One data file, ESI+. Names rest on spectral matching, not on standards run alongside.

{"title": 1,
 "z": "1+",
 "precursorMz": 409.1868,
 "peaks": [[118.064, 29], [132.078, 27], [144.081, 92, "C10H10N+"], [145.085, 13], [146.060, 274, "C9H8NO+"], [147.064, 20], [159.090, 57], [160.096, 14], [170.060, 41, "C11H8NO+"], [188.070, 999, "C11H10NO2+"], [189.074, 88], [205.098, 118, "C11H13N2O2+"]]}
Result: The ion is C22H25N4O4+. Elutes at 50 s.
Candidates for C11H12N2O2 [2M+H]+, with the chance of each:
Tryptophan, NC(Cc1c[nH]c2ccccc12)C(=O)O, p=30%
none of these, p=70%

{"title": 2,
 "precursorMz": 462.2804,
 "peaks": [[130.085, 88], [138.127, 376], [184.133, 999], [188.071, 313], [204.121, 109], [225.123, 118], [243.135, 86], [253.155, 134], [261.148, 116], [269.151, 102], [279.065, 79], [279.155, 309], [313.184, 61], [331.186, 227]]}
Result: No confident match or formula. Elutes at 54 s.

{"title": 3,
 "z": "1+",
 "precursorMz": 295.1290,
 "peaks": [[84.047, 73], [86.101, 120], [109.103, 65], [120.080, 999, "C8H10N+"], [158.062, 52], [166.084, 318], [170.025, 47], [187.080, 56], [194.132, 50], [197.128, 66, "C10H17N2O2+ (C4H2O3 lost)"], [231.112, 63], [232.111, 51], [236.143, 48], [279.086, 47]]}
Result: Ion C14H19N2O5+, likely [M+H]+ of C14H18N2O5; structure open. Likely class: Carboxylic acids and derivatives. Elutes at 59 s.
Candidates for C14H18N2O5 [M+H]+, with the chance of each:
Glutamylphenylalanine, NC(CCC(=O)NC(Cc1ccccc1)C(=O)O)C(=O)O, p=38%
4-amino-4-[(1-carboxy-2-phenylethyl)carbamoyl]butanoic acid, NC(CCC(=O)O)C(=O)NC(Cc1ccccc1)C(=O)O, p=4%
none of these, p=58%

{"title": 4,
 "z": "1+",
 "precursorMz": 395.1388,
 "peaks": [[93.059, 105], [99.045, 197], [108.045, 363], [117.055, 159, "C5H9O3+"], [120.082, 93], [124.086, 393, "C6H10N3+"], [156.010, 685, "C4H4N4OS+•"], [186.032, 205, "C11H6O3+•"], [192.101, 112, "C11H14NO2+"], [204.044, 999], [208.098, 97], [272.061, 301, "C14H12N2O2S+•"], [279.090, 94, "C12H15N4O2S+"], [395.138, 937, "C17H23N4O5S+ precursor"]]}
Result: Ion C17H23N4O5S+, likely [M+H]+ of C17H22N4O5S; structure open. Likely class: Benzene and substituted derivatives. Elutes at 161 s.
Candidates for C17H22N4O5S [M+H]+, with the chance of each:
Cc1cc(C)nc(NS(=O)(=O)c2ccc(NC3CC(O)C(CO)O3)cc2)n1 (in silico), p=17%
none of these, p=83%

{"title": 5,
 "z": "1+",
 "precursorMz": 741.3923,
 "peaks": [[187.108, 514, "C8H15N2O3+"], [242.112, 138], [254.113, 164, "C11H16N3O4+"], [256.144, 575, "C15H18N3O+"], [274.141, 305], [284.139, 719, "C16H18N3O2+"], [353.156, 173], [371.170, 999, "C18H27O8+"], [372.168, 136], [442.211, 194], [555.291, 258, "C28H39N6O6+"], [556.298, 179, "C25H42N5O9+"], [557.273, 350], [558.275, 177, "C22H38N8O9+•"]]}
Result: Ion C36H53N8O9+, likely [M+H]+ of C36H52N8O9; structure open. Likely class: Polypeptides. Elutes at 218 s.
Candidates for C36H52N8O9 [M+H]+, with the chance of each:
CCC(C)C(NC(=O)C(C)N)C(=O)N1CCCC1C(=O)NC(Cc1c[nH]c2ccccc12)C(=O)NC(CO)C(=O)N1CCCC1C(=O)NC(C)C(=O)O (in silico), p=12%
none of these, p=88%

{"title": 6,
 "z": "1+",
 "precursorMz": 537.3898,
 "peaks": [[84.082, 95, "C5H10N+"], [129.102, 330, "C6H13N2O+"], [130.086, 331, "C6H12NO2+"], [147.113, 401, "C6H15N2O2+"], [159.115, 49], [319.244, 51], [337.252, 117], [483.357, 209, "C30H47N2O3+ (3 H2O lost)"], [484.367, 54, "C30H48N2O3+•"], [501.369, 453, "C30H49N2O4+ (2 H2O lost)"], [502.371, 176], [519.379, 349, "C30H51N2O5+ (H2O lost)"], [520.381, 144], [537.389, 999, "C30H53N2O6+ precursor"]]}
Result: Ion C30H53N2O6+, likely [M+H]+ of C30H52N2O6; structure open. Likely class: Steroids and steroid derivatives. Elutes at 236 s.

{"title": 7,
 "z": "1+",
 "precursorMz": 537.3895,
 "peaks": [[84.082, 120], [129.104, 323], [130.087, 290, "C6H12NO2+"], [147.114, 470, "C6H15N2O2+"], [213.164, 69, "C16H21+"], [337.251, 172], [483.360, 220, "C30H47N2O3+ (3 H2O lost)"], [484.359, 57], [501.369, 687, "C30H49N2O4+ (2 H2O lost)"], [502.368, 220], [519.378, 409, "C30H51N2O5+ (H2O lost)"], [520.381, 240], [535.371, 129], [537.390, 999, "C30H53N2O6+ precursor"]]}
Result: Ion C30H53N2O6+, likely [M+H]+ of C30H52N2O6; structure open. Elutes at 238 s.

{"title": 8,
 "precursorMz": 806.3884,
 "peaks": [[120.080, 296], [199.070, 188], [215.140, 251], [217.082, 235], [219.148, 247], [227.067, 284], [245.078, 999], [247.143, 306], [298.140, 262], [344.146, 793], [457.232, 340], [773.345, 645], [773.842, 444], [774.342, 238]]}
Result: Unknown. Elutes at 242 s.

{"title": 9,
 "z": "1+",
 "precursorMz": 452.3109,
 "peaks": [[107.085, 30, "C8H11+"], [109.100, 30, "C8H13+"], [110.071, 471, "C5H8N3+"], [111.073, 55], [137.047, 70, "C7H7NO2+•"], [156.076, 370, "C6H10N3O2+"], [175.101, 40], [260.204, 28], [307.202, 36, "C17H27N2O3+"], [406.304, 366], [407.307, 131], [408.320, 65], [409.330, 31], [452.309, 999, "C24H42N3O5+ precursor"]]}
Result: Ion C24H42N3O5+, likely [M+H]+ of C24H41N3O5; structure open. Likely class: Carboxylic acids and derivatives. Elutes at 270 s.
Candidates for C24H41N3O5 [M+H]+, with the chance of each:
O=C(O)CCCCCCCCCCCCCCCCC(=O)NC(Cc1cnc[nH]1)C(=O)O (in silico), p=12%
O=C(CCCCCCCC1OC1CCCCCCCCO)NC(Cc1cnc[nH]1)C(=O)O (in silico), p=4%
none of these, p=84%

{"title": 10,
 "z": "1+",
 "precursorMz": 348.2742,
 "peaks": [[91.054, 173, "C7H7+"], [105.070, 253, "C8H9+"], [109.101, 999, "C8H13+"], [119.083, 310], [125.095, 245, "C8H13O+"], [133.104, 281], [147.114, 151], [165.128, 181, "C11H17O+"], [173.117, 697, "C9H17O3+"], [181.119, 166], [213.148, 141], [247.081, 165], [277.216, 176, "C18H29O2+ (H9NO3 lost)"], [278.220, 147]]}
Result: Ion C18H38NO5+, likely [M+NH4]+ of C18H34O5; structure open. Elutes at 283 s.

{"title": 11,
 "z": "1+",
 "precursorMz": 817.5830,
 "peaks": [[159.117, 66, "C12H15+"], [161.133, 34], [173.132, 27], [195.138, 26], [319.242, 36], [337.252, 109, "C24H33O+"], [338.257, 39], [343.263, 35], [345.278, 26], [355.263, 999, "C24H35O2+"], [356.266, 257], [357.270, 31], [373.273, 441, "C24H37O3+"], [374.276, 128]]}
Result: The ion is C48H81O10+. Elutes at 289 s.
Candidates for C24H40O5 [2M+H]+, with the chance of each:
cholic acid, CC(CCC(=O)O)C1CCC2C3C(O)CC4CC(O)CCC4(C)C3CC(O)C12C, p=30%
none of these, p=70%

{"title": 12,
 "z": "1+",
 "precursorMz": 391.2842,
 "peaks": [[105.070, 184, "C8H9+"], [119.086, 188, "C9H11+"], [131.085, 208, "C10H11+"], [133.101, 297, "C10H13+"], [135.117, 242, "C10H15+"], [145.102, 186, "C11H13+"], [147.116, 400], [159.117, 642, "C12H15+"], [161.132, 396, "C12H17+"], [199.147, 299], [213.163, 272, "C16H21+"], [337.253, 251, "C24H33O+ (3 H2O lost)"], [355.263, 999, "C24H35O2+ (2 H2O lost)"], [356.264, 262]]}
Result: Ion C24H39O4+, likely [M+H]+ of C24H38O4; structure open. Elutes at 289 s.
Candidates, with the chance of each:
CC(CCC(=O)O)C1CCC2C3CC(=O)C4CC(O)CCC4(C)C3CCC12C as [M+H]+, p=16%
3beta,7beta-Dihydroxychol-5-en-24-oic Acid, CC(CCC(=O)O)C1CCC2C3C(O)C=C4CC(O)CCC4(C)C3CCC12C as [M+H]+, p=6%
Muricholic acid, CC(CCC(=O)O)C1CCC2C3C(O)C(O)C4CC(O)CCC4(C)C3CCC12C as [M+H-H2O]+, p=4%
12alpha-hydroxy-3-oxo-5beta-cholan-24-oate, CC(CCC(=O)O)C1CCC2C3CCC4CC(=O)CCC4(C)C3CC(O)C12C as [M+H]+, p=4%
none of these, p=70%

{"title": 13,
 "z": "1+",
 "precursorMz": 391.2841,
 "peaks": [[105.070, 175, "C8H9+"], [131.085, 156, "C10H11+"], [133.101, 308, "C10H13+"], [135.116, 191, "C10H15+"], [145.102, 177, "C11H13+"], [147.116, 280], [159.117, 707, "C12H15+"], [161.132, 211, "C12H17+"], [173.131, 194], [199.148, 284, "C15H19+"], [213.162, 237], [337.253, 253, "C24H33O+ (3 H2O lost)"], [355.262, 999, "C24H35O2+ (2 H2O lost)"], [356.266, 208]]}
Result: The ion is C24H39O4+. Likely class: Steroids and steroid derivatives. Elutes at 299 s.

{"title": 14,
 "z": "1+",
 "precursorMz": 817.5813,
 "peaks": [[159.118, 61], [193.124, 29], [319.240, 39], [337.253, 140, "C24H33O+"], [338.254, 42], [343.265, 26], [345.278, 27], [355.263, 999, "C24H35O2+"], [356.266, 275], [357.271, 30], [373.273, 665, "C24H37O3+"], [374.276, 161], [391.283, 151, "C24H39O4+"], [392.287, 44]]}
Result: The ion is C48H81O10+. Likely class: Steroids and steroid derivatives. Elutes at 299 s.
Candidates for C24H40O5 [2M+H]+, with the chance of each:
cholic acid, CC(CCC(=O)O)C1CCC2C3C(O)CC4CC(O)CCC4(C)C3CC(O)C12C, p=30%
none of these, p=70%

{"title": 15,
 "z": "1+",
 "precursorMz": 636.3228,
 "peaks": [[120.081, 295, "C8H10N+"], [157.098, 129], [166.085, 919], [211.149, 134], [213.165, 283, "C16H21+"], [227.140, 218], [248.128, 116, "C14H18NO3+"], [319.242, 406, "C24H31+"], [337.252, 999, "C24H33O+"], [338.257, 356], [339.257, 123], [502.329, 784, "C30H46O6+•"], [503.334, 467], [520.337, 246]]}
Result: Ion C33H50NO9S+, likely [M+H]+ of C33H49NO9S; structure open. Likely class: Steroids and steroid derivatives. Elutes at 307 s.
Candidates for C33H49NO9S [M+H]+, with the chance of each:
CC(CCC(=O)NC(Cc1ccccc1)C(=O)O)C1CCC2C3C(O)CC4CC(OS(=O)(=O)O)CCC4(C)C3CC(O)C12C (in silico), p=16%
CC(CCC(=O)NC(Cc1ccccc1)C(=O)O)C1CCC2C3C(O)CC4CC(O)CCC4(C)C3CC(OS(=O)(=O)O)C12C (in silico), p=6%
none of these, p=78%

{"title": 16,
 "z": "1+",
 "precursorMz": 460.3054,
 "peaks": [[91.057, 58], [92.045, 57], [95.088, 89], [120.081, 999, "C8H10N+"], [121.082, 226], [131.000, 64], [136.072, 118], [151.109, 57], [166.086, 691, "C9H12NO2+"], [167.089, 73], [209.078, 58], [209.134, 61], [274.179, 160], [402.813, 74]]}
Result: Ion C27H42NO5+, likely [M+H]+ of C27H41NO5; structure open. Likely class: Carboxylic acids and derivatives. Elutes at 372 s.

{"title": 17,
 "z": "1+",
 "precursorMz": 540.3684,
 "peaks": [[120.081, 410, "C8H10N+"], [135.117, 88, "C10H15+"], [159.116, 92, "C12H15+"], [166.086, 999, "C9H12NO2+"], [167.091, 97], [213.163, 93, "C16H21+"], [229.159, 135, "C16H21O+"], [248.127, 114], [321.257, 455, "C24H33+"], [322.260, 113], [339.267, 557, "C24H35O+"], [340.273, 106], [504.346, 686, "C33H46NO3+ (2 H2O lost)"], [505.347, 238]]}
Result: Neutral formula C33H49NO5 ([M+H]+); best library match Phe-DCA, SMILES CC(CCC(=O)NC(Cc1ccccc1)C(=O)O)C1CCC2C3CCC4CC(O)CCC4(C)C3CC(O)C12C. Alternative with the same formula: Phenylalanine conjugated chenodeoxycholic acid (CC(CCC(=O)NC(Cc1ccccc1)C(=O)O)C1CCC2C3C(O)CC4CC(O)CCC4(C)C3CCC12C). Elutes at 375 s.

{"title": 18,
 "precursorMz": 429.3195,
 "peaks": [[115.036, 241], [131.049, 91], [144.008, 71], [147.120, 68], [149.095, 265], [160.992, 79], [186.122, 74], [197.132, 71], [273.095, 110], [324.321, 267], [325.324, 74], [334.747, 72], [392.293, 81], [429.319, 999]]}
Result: Not annotated. Elutes at 421 s.

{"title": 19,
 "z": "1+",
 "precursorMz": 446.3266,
 "peaks": [[91.055, 26], [109.101, 23], [119.051, 77], [120.050, 20], [123.043, 165], [136.076, 999, "C8H10NO+"], [137.079, 96], [147.044, 141, "C9H7O2+"], [151.074, 18], [165.054, 674, "C9H9O3+"], [166.056, 62], [182.081, 372, "C9H12NO3+"], [183.086, 21], [443.335, 29]]}
Result: The ion is C27H44NO4+. Elutes at 456 s.

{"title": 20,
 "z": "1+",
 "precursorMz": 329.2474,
 "peaks": [[91.055, 523, "C7H7+"], [105.071, 608], [107.087, 348], [117.070, 343, "C9H9+"], [119.084, 523], [131.085, 632, "C10H11+"], [133.102, 751, "C10H13+"], [143.086, 426, "C11H11+"], [145.101, 999, "C11H13+"], [147.117, 483, "C11H15+"], [159.117, 637, "C12H15+"], [161.134, 388], [173.134, 487], [329.247, 597, "C22H33O2+ precursor"]]}
Result: The ion is C22H33O2+. Elutes at 468 s.

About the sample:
Organism or sample type: Mus musculus
Mass spectrometer: impact
Extract: methanol-water (1:1)
Health: healthy
Method: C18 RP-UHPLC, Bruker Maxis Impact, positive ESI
Material: caecum tissue
Title: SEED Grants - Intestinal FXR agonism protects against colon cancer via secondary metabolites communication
